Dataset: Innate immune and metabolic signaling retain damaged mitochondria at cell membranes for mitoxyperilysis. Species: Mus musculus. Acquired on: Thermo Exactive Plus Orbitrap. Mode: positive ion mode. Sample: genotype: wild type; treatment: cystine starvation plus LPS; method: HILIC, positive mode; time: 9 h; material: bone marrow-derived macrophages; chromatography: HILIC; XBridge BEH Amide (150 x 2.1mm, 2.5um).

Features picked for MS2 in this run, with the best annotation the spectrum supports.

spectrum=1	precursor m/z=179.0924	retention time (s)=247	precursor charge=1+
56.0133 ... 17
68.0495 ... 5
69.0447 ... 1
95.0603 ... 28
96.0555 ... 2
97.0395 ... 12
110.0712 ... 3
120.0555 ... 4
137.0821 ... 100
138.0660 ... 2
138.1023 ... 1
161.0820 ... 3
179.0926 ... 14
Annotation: Composition C8H11N4O+; not identified further. Estimated probability 1.00.
Peak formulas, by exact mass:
  56.0133: C2H2NO+ loss of C6H9N3
  68.0495: C4H6N+ loss of C4H5N3O
  95.0603: C5H7N2+ loss of C3H4N2O
  97.0395: C4H5N2O+ loss of C4H6N2
  120.0555: C6H6N3+ loss of C2H5NO
  137.0821: C6H9N4+ loss of C2H2O
  179.0926: C8H11N4O+ (precursor)

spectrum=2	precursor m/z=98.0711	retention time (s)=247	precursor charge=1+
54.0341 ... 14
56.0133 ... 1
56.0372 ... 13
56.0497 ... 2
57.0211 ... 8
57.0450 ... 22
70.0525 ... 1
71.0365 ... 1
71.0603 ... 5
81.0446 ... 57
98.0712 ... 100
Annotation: Composition C4H8N3+; not identified further. Estimated probability 1.00.
Peak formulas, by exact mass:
  54.0341: C3H4N+ loss of CH4N2
  57.0450: C2H5N2+ loss of C2H3N
  71.0603: C3H7N2+ loss of HCN
  81.0446: C4H5N2+ loss of NH3
  98.0712: C4H8N3+ (precursor)

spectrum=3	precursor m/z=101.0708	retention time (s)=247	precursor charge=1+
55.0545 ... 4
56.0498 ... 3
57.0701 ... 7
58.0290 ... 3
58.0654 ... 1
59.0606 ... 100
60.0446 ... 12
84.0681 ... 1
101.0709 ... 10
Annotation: C4H9N2O+; most likely C4H8N2O as [M+H]+. No structure assigned. Class: Carboxylic acids and derivatives. Estimated probability 0.81.
Peak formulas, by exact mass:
  59.0606: C2H7N2+ loss of C2H2O
  60.0446: C2H6NO+ loss of C2H3N
  101.0709: C4H9N2O+ (precursor)
Structure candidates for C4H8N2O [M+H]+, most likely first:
  N-(1-aminoethylidene)acetamide, CC(=O)N=C(C)N 14%
  N-(methyliminomethyl)acetamide, CN=CNC(C)=O 5%
  other 81%

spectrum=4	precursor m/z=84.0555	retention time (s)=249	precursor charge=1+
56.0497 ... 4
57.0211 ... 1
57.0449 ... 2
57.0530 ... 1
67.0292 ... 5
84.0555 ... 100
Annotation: Composition C3H6N3+; not identified further. Estimated probability 1.00.
Peak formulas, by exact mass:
  57.0449: C2H5N2+ loss of HCN
  67.0292: C3H3N2+ loss of NH3
  84.0555: C3H6N3+ (precursor)

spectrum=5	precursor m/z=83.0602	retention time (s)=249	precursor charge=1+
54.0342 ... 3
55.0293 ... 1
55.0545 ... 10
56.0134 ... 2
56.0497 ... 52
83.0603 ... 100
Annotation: Composition C4H7N2+; not identified further. Estimated probability 1.00.
Peak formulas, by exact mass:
  54.0342: C3H4N+ loss of CH3N
  56.0497: C3H6N+ loss of HCN
  83.0603: C4H7N2+ (precursor)
